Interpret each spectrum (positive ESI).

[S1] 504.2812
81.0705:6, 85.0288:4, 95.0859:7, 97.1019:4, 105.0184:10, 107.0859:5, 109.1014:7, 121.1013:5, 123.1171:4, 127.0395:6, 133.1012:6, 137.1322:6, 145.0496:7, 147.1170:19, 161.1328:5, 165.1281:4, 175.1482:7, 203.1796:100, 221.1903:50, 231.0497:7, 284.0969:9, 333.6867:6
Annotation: Likely formula C24H38O10 ([M+NH4]+, ion C24H42NO10+). (p = 0.97). RT 5.7 min.

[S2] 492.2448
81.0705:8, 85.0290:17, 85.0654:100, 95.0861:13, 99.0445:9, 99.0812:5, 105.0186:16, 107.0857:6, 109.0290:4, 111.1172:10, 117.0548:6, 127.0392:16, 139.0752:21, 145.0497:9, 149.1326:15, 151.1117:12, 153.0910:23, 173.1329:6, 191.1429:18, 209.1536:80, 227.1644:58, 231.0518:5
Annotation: Likely formula C22H34O11 ([M+NH4]+, ion C22H38NO11+). (p = 0.94). RT 5.7 min.

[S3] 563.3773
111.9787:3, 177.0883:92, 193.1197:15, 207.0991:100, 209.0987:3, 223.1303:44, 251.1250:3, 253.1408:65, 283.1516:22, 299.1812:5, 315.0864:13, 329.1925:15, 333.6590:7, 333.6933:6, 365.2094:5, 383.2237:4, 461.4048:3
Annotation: Unassigned. RT 5.6 min.

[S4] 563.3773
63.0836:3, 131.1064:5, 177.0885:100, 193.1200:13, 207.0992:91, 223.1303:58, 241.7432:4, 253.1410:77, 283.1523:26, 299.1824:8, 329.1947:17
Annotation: No annotation. RT 5.6 min.

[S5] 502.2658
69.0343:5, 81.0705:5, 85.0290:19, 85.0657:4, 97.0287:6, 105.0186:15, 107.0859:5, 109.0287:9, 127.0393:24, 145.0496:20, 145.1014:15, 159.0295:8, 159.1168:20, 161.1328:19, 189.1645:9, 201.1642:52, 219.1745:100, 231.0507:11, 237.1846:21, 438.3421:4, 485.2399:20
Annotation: Likely formula C24H36O10 ([M+NH4]+, ion C24H40NO10+). (p = 0.92). RT 5.7 min.

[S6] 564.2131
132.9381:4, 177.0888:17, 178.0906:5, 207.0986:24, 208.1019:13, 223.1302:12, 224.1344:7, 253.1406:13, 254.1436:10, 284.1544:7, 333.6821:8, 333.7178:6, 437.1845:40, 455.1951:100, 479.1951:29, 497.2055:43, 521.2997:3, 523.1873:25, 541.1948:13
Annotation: Unknown. RT 5.7 min.

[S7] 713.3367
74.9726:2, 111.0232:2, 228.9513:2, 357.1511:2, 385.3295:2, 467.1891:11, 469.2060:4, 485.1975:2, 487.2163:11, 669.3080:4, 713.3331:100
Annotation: No annotation. RT 5.7 min.

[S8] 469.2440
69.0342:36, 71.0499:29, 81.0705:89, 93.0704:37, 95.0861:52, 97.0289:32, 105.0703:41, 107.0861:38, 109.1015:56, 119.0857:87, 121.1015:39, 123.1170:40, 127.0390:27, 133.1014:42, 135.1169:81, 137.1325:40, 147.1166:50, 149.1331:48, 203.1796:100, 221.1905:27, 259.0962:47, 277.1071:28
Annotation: Ion formula C24H37O9+; adduct and structure open. (p = 0.98). RT 5.6 min.

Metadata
Sample origin: Liatris spicata
Acquired on: Orbitrap Fusion
Material: leaf
Setting: botanical garden, adult live plants
Dataset: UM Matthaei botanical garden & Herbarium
